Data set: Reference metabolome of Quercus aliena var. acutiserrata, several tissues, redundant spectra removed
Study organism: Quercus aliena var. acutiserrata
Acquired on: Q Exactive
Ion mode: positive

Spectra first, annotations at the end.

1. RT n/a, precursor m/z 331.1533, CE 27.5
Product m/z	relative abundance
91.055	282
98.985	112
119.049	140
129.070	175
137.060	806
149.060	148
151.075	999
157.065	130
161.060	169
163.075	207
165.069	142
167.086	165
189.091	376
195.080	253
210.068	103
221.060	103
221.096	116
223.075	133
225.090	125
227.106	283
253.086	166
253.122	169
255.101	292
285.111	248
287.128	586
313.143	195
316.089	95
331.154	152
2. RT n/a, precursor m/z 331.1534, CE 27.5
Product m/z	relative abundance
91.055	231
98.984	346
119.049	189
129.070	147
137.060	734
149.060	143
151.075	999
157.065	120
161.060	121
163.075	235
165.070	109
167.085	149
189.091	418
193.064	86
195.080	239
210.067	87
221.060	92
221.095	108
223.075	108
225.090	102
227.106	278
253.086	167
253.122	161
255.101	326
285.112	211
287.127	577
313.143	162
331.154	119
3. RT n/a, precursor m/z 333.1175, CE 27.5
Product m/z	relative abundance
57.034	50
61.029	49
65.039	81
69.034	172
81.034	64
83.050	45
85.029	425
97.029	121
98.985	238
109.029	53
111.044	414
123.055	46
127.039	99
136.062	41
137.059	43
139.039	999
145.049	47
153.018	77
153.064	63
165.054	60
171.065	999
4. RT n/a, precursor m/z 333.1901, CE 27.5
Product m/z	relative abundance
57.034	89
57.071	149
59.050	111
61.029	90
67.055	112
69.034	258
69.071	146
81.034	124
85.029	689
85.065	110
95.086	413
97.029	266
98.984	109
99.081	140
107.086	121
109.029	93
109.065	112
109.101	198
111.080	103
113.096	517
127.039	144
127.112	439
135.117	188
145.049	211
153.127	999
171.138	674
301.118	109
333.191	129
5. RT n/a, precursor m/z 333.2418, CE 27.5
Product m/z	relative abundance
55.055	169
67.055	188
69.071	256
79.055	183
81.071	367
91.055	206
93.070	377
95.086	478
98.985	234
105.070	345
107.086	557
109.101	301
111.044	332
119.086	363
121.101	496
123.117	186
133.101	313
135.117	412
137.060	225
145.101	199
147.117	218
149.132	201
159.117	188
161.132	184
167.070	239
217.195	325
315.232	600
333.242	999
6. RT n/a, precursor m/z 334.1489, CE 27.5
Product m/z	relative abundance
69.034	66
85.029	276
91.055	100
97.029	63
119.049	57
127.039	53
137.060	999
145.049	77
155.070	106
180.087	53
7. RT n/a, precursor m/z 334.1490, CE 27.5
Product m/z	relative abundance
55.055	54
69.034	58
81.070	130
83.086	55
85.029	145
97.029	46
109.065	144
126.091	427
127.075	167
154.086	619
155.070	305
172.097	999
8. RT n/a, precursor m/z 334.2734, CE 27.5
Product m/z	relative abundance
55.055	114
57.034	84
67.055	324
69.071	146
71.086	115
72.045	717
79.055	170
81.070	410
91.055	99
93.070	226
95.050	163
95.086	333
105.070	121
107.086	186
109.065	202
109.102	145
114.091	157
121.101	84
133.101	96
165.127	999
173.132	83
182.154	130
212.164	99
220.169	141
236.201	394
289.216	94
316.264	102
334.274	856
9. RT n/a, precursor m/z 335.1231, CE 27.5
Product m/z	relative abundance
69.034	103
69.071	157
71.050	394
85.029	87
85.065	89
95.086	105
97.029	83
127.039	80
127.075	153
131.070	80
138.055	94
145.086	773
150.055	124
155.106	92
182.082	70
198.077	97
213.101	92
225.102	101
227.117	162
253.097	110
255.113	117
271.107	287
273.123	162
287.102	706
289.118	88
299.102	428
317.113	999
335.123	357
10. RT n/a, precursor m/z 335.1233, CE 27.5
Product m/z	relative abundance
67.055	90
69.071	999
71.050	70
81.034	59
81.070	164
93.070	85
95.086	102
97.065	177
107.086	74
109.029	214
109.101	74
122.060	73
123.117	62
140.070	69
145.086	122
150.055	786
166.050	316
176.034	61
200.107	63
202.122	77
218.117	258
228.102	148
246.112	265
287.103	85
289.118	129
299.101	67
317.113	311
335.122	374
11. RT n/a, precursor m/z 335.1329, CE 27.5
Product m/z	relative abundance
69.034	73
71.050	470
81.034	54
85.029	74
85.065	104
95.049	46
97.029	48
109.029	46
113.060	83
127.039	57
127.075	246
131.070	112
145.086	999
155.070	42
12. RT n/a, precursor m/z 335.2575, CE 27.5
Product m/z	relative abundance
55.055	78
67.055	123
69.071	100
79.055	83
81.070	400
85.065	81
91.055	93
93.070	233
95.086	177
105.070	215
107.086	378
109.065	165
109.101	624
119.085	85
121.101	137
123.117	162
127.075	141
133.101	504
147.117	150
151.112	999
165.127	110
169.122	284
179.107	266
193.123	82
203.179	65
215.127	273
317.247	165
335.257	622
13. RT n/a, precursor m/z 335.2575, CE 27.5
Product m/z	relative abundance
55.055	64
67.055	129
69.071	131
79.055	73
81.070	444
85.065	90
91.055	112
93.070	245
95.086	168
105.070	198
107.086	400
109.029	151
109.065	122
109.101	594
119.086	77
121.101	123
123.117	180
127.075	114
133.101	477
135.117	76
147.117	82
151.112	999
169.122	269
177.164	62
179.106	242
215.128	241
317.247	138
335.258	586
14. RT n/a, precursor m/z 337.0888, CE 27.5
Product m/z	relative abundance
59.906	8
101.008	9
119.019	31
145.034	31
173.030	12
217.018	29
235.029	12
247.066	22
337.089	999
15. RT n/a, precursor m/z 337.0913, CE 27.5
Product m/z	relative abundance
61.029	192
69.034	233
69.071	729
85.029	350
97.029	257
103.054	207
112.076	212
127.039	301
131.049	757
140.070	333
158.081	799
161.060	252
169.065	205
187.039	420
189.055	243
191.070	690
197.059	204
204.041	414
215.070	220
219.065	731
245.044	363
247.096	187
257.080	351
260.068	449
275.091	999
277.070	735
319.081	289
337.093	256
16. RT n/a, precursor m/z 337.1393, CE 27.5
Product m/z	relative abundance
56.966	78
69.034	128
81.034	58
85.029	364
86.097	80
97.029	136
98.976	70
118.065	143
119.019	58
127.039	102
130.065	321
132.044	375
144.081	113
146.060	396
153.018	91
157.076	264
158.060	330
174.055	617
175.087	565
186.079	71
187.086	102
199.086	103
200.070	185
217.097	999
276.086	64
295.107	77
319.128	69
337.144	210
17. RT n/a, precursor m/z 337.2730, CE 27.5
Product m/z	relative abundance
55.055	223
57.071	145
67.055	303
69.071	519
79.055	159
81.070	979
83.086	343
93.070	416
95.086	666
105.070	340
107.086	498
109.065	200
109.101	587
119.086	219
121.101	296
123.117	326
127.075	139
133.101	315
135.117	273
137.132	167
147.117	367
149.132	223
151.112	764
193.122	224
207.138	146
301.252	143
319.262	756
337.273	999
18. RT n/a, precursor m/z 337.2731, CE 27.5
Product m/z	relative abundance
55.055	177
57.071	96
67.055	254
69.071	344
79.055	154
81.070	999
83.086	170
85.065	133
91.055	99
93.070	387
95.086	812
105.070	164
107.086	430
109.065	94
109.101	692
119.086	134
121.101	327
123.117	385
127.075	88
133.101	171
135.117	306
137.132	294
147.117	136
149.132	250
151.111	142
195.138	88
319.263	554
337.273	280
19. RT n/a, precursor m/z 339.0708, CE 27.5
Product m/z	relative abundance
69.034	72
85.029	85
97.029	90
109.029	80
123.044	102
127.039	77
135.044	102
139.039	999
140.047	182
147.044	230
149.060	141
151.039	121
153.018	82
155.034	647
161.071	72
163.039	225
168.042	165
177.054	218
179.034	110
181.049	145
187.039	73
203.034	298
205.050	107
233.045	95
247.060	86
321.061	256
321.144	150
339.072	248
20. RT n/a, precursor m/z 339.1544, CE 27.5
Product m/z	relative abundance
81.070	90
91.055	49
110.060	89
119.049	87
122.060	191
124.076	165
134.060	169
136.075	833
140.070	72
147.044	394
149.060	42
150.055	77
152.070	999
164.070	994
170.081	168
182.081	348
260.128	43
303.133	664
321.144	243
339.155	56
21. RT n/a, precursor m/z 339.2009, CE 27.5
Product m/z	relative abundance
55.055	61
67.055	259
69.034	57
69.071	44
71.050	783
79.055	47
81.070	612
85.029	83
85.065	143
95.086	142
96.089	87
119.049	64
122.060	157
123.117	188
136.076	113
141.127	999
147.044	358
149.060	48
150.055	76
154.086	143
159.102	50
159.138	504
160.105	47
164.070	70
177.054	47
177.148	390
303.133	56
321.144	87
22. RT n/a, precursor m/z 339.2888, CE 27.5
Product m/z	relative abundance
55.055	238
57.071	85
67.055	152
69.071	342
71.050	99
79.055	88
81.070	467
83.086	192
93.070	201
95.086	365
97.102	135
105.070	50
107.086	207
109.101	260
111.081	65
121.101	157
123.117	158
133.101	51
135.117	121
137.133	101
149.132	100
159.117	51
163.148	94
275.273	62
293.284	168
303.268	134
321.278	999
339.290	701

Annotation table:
1 (331.1533): Composition C19H23O5+; not identified further. (p = 1.00).
Annotated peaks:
  91.055 C7H7+
  119.049 C8H7O+
  129.070 C10H9+
  137.060 C8H9O2+
  149.060 C9H9O2+
  151.075 C9H11O2+
  157.065 C11H9O+
  161.060 C10H9O2+
  163.075 C10H11O2+
  165.069 C13H9+
  167.086 C13H11+
  189.091 C12H13O2+
  195.080 C14H11O+
  210.068 C14H10O2+•
  221.096 C16H13O+
  225.090 C15H13O2+
  227.106 C15H15O2+
  253.086 C16H13O3+ (loss of C3H10O2)
  253.122 C17H17O2+ (loss of C2H6O3)
  255.101 C16H15O3+ (loss of C3H8O2)
  285.111 C17H17O4+ (loss of C2H6O)
  287.128 C17H19O4+ (loss of C2H4O)
  313.143 C19H21O4+ (loss of H2O)
  331.154 C19H23O5+ precursor
2 (331.1534): Composition C19H23O5+; not identified further. (p = 1.00).
Annotated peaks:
  91.055 C7H7+
  119.049 C8H7O+
  129.070 C10H9+
  137.060 C8H9O2+
  149.060 C9H9O2+
  151.075 C9H11O2+
  157.065 C11H9O+
  161.060 C10H9O2+
  163.075 C10H11O2+
  165.070 C13H9+
  167.085 C13H11+
  189.091 C12H13O2+
  195.080 C14H11O+
  225.090 C15H13O2+
  227.106 C15H15O2+
  253.086 C16H13O3+ (loss of C3H10O2)
  253.122 C17H17O2+ (loss of C2H6O3)
  255.101 C16H15O3+ (loss of C3H8O2)
  285.112 C17H17O4+ (loss of C2H6O)
  287.127 C17H19O4+ (loss of C2H4O)
  313.143 C19H21O4+ (loss of H2O)
  331.154 C19H23O5+ precursor
3 (333.1175): Likely formula C14H20O9 ([M+H]+, ion C14H21O9+). (p = 0.97).
Chance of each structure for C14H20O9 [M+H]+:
  Koaburaside, COc1cc(OC2OC(CO)C(O)C(O)C2O)cc(OC)c1O, p=0.07
  Leonuriside A, COc1cc(O)cc(OC)c1OC1OC(CO)C(O)C(O)C1O, p=0.03
  none of these, p=0.90
Annotated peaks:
  57.034 C3H5O+
  61.029 C2H5O2+
  65.039 C5H5+
  69.034 C4H5O+
  81.034 C5H5O+
  83.050 C5H7O+
  85.029 C4H5O2+
  97.029 C5H5O2+
  109.029 C6H5O2+
  111.044 C6H7O2+
  127.039 C6H7O3+
  137.059 C8H9O2+
  139.039 C7H7O3+
  145.049 C6H9O4+
  153.018 C7H5O4+
  165.054 C9H9O3+
  171.065 C8H11O4+
4 (333.1901): Composition C16H29O7+; not identified further. (p = 1.00).
Annotated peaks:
  57.034 C3H5O+
  57.071 C4H9+
  59.050 C3H7O+
  61.029 C2H5O2+
  67.055 C5H7+
  69.034 C4H5O+
  69.071 C5H9+
  81.034 C5H5O+
  85.029 C4H5O2+
  85.065 C5H9O+
  95.086 C7H11+
  97.029 C5H5O2+
  99.081 C6H11O+
  107.086 C8H11+
  109.029 C6H5O2+
  109.065 C7H9O+
  109.101 C8H13+
  111.080 C7H11O+
  113.096 C7H13O+
  127.039 C6H7O3+
  127.112 C8H15O+
  135.117 C10H15+
  145.049 C6H9O4+
  153.127 C10H17O+
  171.138 C10H19O2+
  333.191 C16H29O7+ precursor
5 (333.2418): Likely formula C21H32O3 ([M+H]+, ion C21H33O3+). (p = 0.89).
Chance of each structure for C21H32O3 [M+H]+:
  Alfaxalone, CC(=O)C1CCC2C3CCC4CC(O)CCC4(C)C3C(=O)CC12C, p=0.17
  CC(=O)C1CCC2C3CCC4CC(O)CCC4(C)C3C3OC3C12C, p=0.07
  5beta-dihydrodeoxycorticosterone, CC12CCC(=O)CC1CCC1C2CCC2(C)C(C(=O)CO)CCC12, p=0.03
  none of these, p=0.73
Annotated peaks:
  55.055 C4H7+
  67.055 C5H7+
  69.071 C5H9+
  79.055 C6H7+
  81.071 C6H9+
  91.055 C7H7+
  93.070 C7H9+
  95.086 C7H11+
  105.070 C8H9+
  107.086 C8H11+
  109.101 C8H13+
  111.044 C6H7O2+
  119.086 C9H11+
  121.101 C9H13+
  123.117 C9H15+
  133.101 C10H13+
  135.117 C10H15+
  137.060 C8H9O2+
  145.101 C11H13+
  147.117 C11H15+
  149.132 C11H17+
  159.117 C12H15+
  161.132 C12H17+
  167.070 C9H11O3+
  217.195 C16H25+
  315.232 C21H31O2+ (loss of H2O)
  333.242 C21H33O3+ precursor
6 (334.1489): Likely formula C14H20O8 ([M+NH4]+, ion C14H24NO8+).
Chance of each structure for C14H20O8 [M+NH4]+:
  2-Hydroxy-4-(2-hydroxyethyl)phenyl-beta-D-glucopyranoside, OCCc1ccc(OC2OC(CO)C(O)C(O)C2O)c(O)c1, p=0.20
  Cimidahurinine, OCCc1ccc(O)c(OC2OC(CO)C(O)C(O)C2O)c1, p=0.09
  none of these, p=0.71
Annotated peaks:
  69.034 C4H5O+
  85.029 C4H5O2+
  91.055 C7H7+
  97.029 C5H5O2+
  119.049 C8H7O+
  127.039 C6H7O3+
  137.060 C8H9O2+
  145.049 C6H9O4+
  155.070 C8H11O3+
  180.087 C6H14NO5+
7 (334.1490): Composition C14H24NO8+; not identified further. (p = 1.00).
Annotated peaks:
  55.055 C4H7+
  69.034 C4H5O+
  81.070 C6H9+
  83.086 C6H11+
  85.029 C4H5O2+
  97.029 C5H5O2+
  109.065 C7H9O+
  126.091 C7H12NO+
  127.075 C7H11O2+
  154.086 C8H12NO2+
  155.070 C8H11O3+
  172.097 C8H14NO3+
8 (334.2734): Composition C21H36NO2+; not identified further. (p = 0.97).
Annotated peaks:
  55.055 C4H7+
  57.034 C3H5O+
  67.055 C5H7+
  69.071 C5H9+
  71.086 C5H11+
  72.045 C3H6NO+
  79.055 C6H7+
  81.070 C6H9+
  91.055 C7H7+
  93.070 C7H9+
  95.050 C6H7O+
  95.086 C7H11+
  105.070 C8H9+
  107.086 C8H11+
  109.065 C7H9O+
  109.102 C8H13+
  114.091 C6H12NO+
  121.101 C9H13+
  133.101 C10H13+
  165.127 C11H17O+
  173.132 C13H17+
  182.154 C11H20NO+
  212.164 C12H22NO2+
  220.169 C14H22NO+
  236.201 C15H26NO+ (loss of C6H10O)
  289.216 C19H29O2+ (loss of C2H7N)
  316.264 C21H34NO+ (loss of H2O)
  334.274 C21H36NO2+ precursor
9 (335.1231): Likely formula C16H18N2O6 ([M+H]+, ion C16H19N2O6+).
Annotated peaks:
  69.034 C4H5O+
  69.071 C5H9+
  71.050 C4H7O+
  85.029 C4H5O2+
  85.065 C5H9O+
  95.086 C7H11+
  97.029 C5H5O2+
  127.039 C6H7O3+
  127.075 C7H11O2+
  131.070 C6H11O3+
  138.055 C7H8NO2+
  145.086 C7H13O3+
  150.055 C8H8NO2+
  155.106 C9H15O2+
  182.082 C9H12NO3+
  225.102 C14H13N2O+
  227.117 C14H15N2O+
  253.097 C15H13N2O2+ (loss of CH6O4)
  255.113 C15H15N2O2+ (loss of CH4O4)
  271.107 C15H15N2O3+ (loss of CH2O2 + H2O)
  273.123 C15H17N2O3+ (loss of CH2O3)
  287.102 C15H15N2O4+ (loss of CH4O2)
  289.118 C15H17N2O4+ (loss of CH2O2)
  299.102 C16H15N2O4+ (loss of 2 H2O)
  317.113 C16H17N2O5+ (loss of H2O)
  335.123 C16H19N2O6+ precursor
10 (335.1233): Composition C16H19N2O6+; not identified further.
Annotated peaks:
  67.055 C5H7+
  69.071 C5H9+
  71.050 C4H7O+
  81.034 C5H5O+
  81.070 C6H9+
  93.070 C7H9+
  95.086 C7H11+
  97.065 C6H9O+
  107.086 C8H11+
  109.029 C6H5O2+
  109.101 C8H13+
  122.060 C7H8NO+
  123.117 C9H15+
  140.070 C7H10NO2+
  145.086 C7H13O3+
  150.055 C8H8NO2+
  166.050 C8H8NO3+
  176.034 C9H6NO3+
  200.107 C13H14NO+
  202.122 C13H16NO+
  218.117 C13H16NO2+
  228.102 C14H14NO2+
  246.112 C14H16NO3+ (loss of C2H3NO3)
  287.103 C15H15N2O4+ (loss of CH4O2)
  289.118 C15H17N2O4+ (loss of CH2O2)
  317.113 C16H17N2O5+ (loss of H2O)
  335.122 C16H19N2O6+ precursor
11 (335.1329): Composition C14H23O9+; not identified further. (p = 0.94).
Annotated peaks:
  69.034 C4H5O+
  71.050 C4H7O+
  81.034 C5H5O+
  85.029 C4H5O2+
  85.065 C5H9O+
  95.049 C6H7O+
  97.029 C5H5O2+
  109.029 C6H5O2+
  113.060 C6H9O2+
  127.039 C6H7O3+
  127.075 C7H11O2+
  131.070 C6H11O3+
  145.086 C7H13O3+
  155.070 C8H11O3+
12 (335.2575): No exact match. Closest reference: FA 18:4 ([M+H]+ 277.2162), shifted by +58.0419 (+C3H6O). Likely C21H34O3, observed as [M+H]+. The formula is firmer than the structure.
Annotated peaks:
  55.055 C4H7+
  67.055 C5H7+
  69.071 C5H9+
  79.055 C6H7+
  81.070 C6H9+
  85.065 C5H9O+
  91.055 C7H7+
  93.070 C7H9+
  95.086 C7H11+
  105.070 C8H9+
  107.086 C8H11+
  109.065 C7H9O+
  109.101 C8H13+
  119.085 C9H11+
  121.101 C9H13+
  123.117 C9H15+
  133.101 C10H13+
  147.117 C11H15+
  151.112 C10H15O+
  165.127 C11H17O+
  169.122 C10H17O2+
  317.247 C21H33O2+ (loss of H2O)
  335.257 C21H35O3+ precursor
13 (335.2575): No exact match. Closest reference: FA 18:4 ([M+H]+ 277.2162), shifted by +58.0419 (+C3H6O). Formula C21H34O3, [M+H]+. The link is tentative.
Annotated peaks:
  55.055 C4H7+
  67.055 C5H7+
  69.071 C5H9+
  79.055 C6H7+
  81.070 C6H9+
  85.065 C5H9O+
  91.055 C7H7+
  93.070 C7H9+
  95.086 C7H11+
  105.070 C8H9+
  107.086 C8H11+
  109.065 C7H9O+
  109.101 C8H13+
  119.086 C9H11+
  121.101 C9H13+
  123.117 C9H15+
  133.101 C10H13+
  135.117 C10H15+
  147.117 C11H15+
  151.112 C10H15O+
  169.122 C10H17O2+
  317.247 C21H33O2+ (loss of H2O)
  335.258 C21H35O3+ precursor
14 (337.0888): Unassigned.
15 (337.0913): Composition C16H17O8+; not identified further. (p = 0.99).
Annotated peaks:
  61.029 C2H5O2+
  69.034 C4H5O+
  69.071 C5H9+
  85.029 C4H5O2+
  97.029 C5H5O2+
  103.054 C8H7+
  127.039 C6H7O3+
  131.049 C9H7O+
  161.060 C10H9O2+
  169.065 C12H9O+
  187.039 C11H7O3+
  189.055 C11H9O3+
  191.070 C11H11O3+
  197.059 C13H9O2+
  204.041 C11H8O4+•
  215.070 C13H11O3+
  219.065 C12H11O4+
  245.044 C13H9O5+ (loss of C3H8O3)
  257.080 C15H13O4+ (loss of CH4O4)
  260.068 C14H12O5+•
  275.091 C15H15O5+ (loss of CH2O3)
  277.070 C14H13O6+ (loss of C2H4O2)
  319.081 C16H15O7+ (loss of H2O)
  337.093 C16H17O8+ precursor
16 (337.1393): Likely formula C16H20N2O6 ([M+H]+, ion C16H21N2O6+).
Annotated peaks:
  69.034 C4H5O+
  81.034 C5H5O+
  85.029 C4H5O2+
  86.097 C5H12N+
  97.029 C5H5O2+
  118.065 C8H8N+
  127.039 C6H7O3+
  130.065 C9H8N+
  132.044 C8H6NO+
  144.081 C10H10N+
  146.060 C9H8NO+
  153.018 C7H5O4+
  157.076 C10H9N2+
  158.060 C10H8NO+
  174.055 C10H8NO2+
  175.087 C10H11N2O+
  187.086 C11H11N2O+
  199.086 C12H11N2O+
  200.070 C12H10NO2+
  217.097 C12H13N2O2+
  276.086 C14H14NO5+ (loss of C2H7NO)
  337.144 C16H21N2O6+ precursor
17 (337.2730): Composition C21H37O3+; not identified further.
Annotated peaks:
  55.055 C4H7+
  57.071 C4H9+
  67.055 C5H7+
  69.071 C5H9+
  79.055 C6H7+
  81.070 C6H9+
  83.086 C6H11+
  93.070 C7H9+
  95.086 C7H11+
  105.070 C8H9+
  107.086 C8H11+
  109.065 C7H9O+
  109.101 C8H13+
  119.086 C9H11+
  121.101 C9H13+
  123.117 C9H15+
  127.075 C7H11O2+
  133.101 C10H13+
  135.117 C10H15+
  137.132 C10H17+
  147.117 C11H15+
  149.132 C11H17+
  151.112 C10H15O+
  193.122 C12H17O2+
  207.138 C13H19O2+
  301.252 C21H33O+ (loss of 2 H2O)
  319.262 C21H35O2+ (loss of H2O)
  337.273 C21H37O3+ precursor
18 (337.2731): Composition C21H37O3+; not identified further.
Annotated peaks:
  55.055 C4H7+
  57.071 C4H9+
  67.055 C5H7+
  69.071 C5H9+
  79.055 C6H7+
  81.070 C6H9+
  83.086 C6H11+
  85.065 C5H9O+
  91.055 C7H7+
  93.070 C7H9+
  95.086 C7H11+
  105.070 C8H9+
  107.086 C8H11+
  109.065 C7H9O+
  109.101 C8H13+
  119.086 C9H11+
  121.101 C9H13+
  123.117 C9H15+
  127.075 C7H11O2+
  133.101 C10H13+
  135.117 C10H15+
  137.132 C10H17+
  147.117 C11H15+
  149.132 C11H17+
  151.111 C10H15O+
  195.138 C12H19O2+
  319.263 C21H35O2+ (loss of H2O)
  337.273 C21H37O3+ precursor
19 (339.0708): Likely formula C15H14O9 ([M+H]+, ion C15H15O9+). (p = 0.92).
Annotated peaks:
  69.034 C4H5O+
  85.029 C4H5O2+
  97.029 C5H5O2+
  109.029 C6H5O2+
  123.044 C7H7O2+
  127.039 C6H7O3+
  135.044 C8H7O2+
  139.039 C7H7O3+
  140.047 C7H8O3+•
  147.044 C9H7O2+
  149.060 C9H9O2+
  151.039 C8H7O3+
  153.018 C7H5O4+
  155.034 C7H7O4+
  163.039 C9H7O3+
  168.042 C8H8O4+•
  177.054 C10H9O3+
  179.034 C9H7O4+
  181.049 C9H9O4+
  187.039 C11H7O3+
  203.034 C11H7O4+
  205.050 C11H9O4+
  233.045 C12H9O5+
  247.060 C13H11O5+ (loss of C2H4O4)
  321.061 C15H13O8+ (loss of H2O)
  339.072 C15H15O9+ precursor
20 (339.1544): Composition C16H23N2O6+; not identified further.
Annotated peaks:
  81.070 C6H9+
  91.055 C7H7+
  110.060 C6H8NO+
  119.049 C8H7O+
  122.060 C7H8NO+
  124.076 C7H10NO+
  134.060 C8H8NO+
  136.075 C8H10NO+
  140.070 C7H10NO2+
  147.044 C9H7O2+
  149.060 C9H9O2+
  150.055 C8H8NO2+
  152.070 C8H10NO2+
  164.070 C9H10NO2+
  170.081 C8H12NO3+
  182.081 C9H12NO3+
  260.128 C15H18NO3+ (loss of CH5NO3)
  303.133 C16H19N2O4+ (loss of 2 H2O)
  339.155 C16H23N2O6+ precursor
21 (339.2009): Likely formula C15H30O8 ([M+H]+, ion C15H31O8+). Class: Fatty Acyls. (p = 0.98).
Annotated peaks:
  55.055 C4H7+
  67.055 C5H7+
  69.034 C4H5O+
  69.071 C5H9+
  71.050 C4H7O+
  79.055 C6H7+
  81.070 C6H9+
  85.029 C4H5O2+
  85.065 C5H9O+
  95.086 C7H11+
  119.049 C8H7O+
  123.117 C9H15+
  141.127 C9H17O+
  147.044 C9H7O2+
  149.060 C9H9O2+
  159.102 C8H15O3+
  159.138 C9H19O2+
  177.054 C10H9O3+
  177.148 C9H21O3+
22 (339.2888): Composition C21H39O3+; not identified further. (p = 1.00).
Annotated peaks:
  55.055 C4H7+
  57.071 C4H9+
  67.055 C5H7+
  69.071 C5H9+
  71.050 C4H7O+
  79.055 C6H7+
  81.070 C6H9+
  83.086 C6H11+
  93.070 C7H9+
  95.086 C7H11+
  97.102 C7H13+
  105.070 C8H9+
  107.086 C8H11+
  109.101 C8H13+
  111.081 C7H11O+
  121.101 C9H13+
  123.117 C9H15+
  133.101 C10H13+
  135.117 C10H15+
  137.133 C10H17+
  149.132 C11H17+
  159.117 C12H15+
  163.148 C12H19+
  275.273 C20H35+ (loss of CH2O2 + H2O)
  293.284 C20H37O+ (loss of CH2O2)
  303.268 C21H35O+ (loss of 2 H2O)
  321.278 C21H37O2+ (loss of H2O)
  339.290 C21H39O3+ precursor
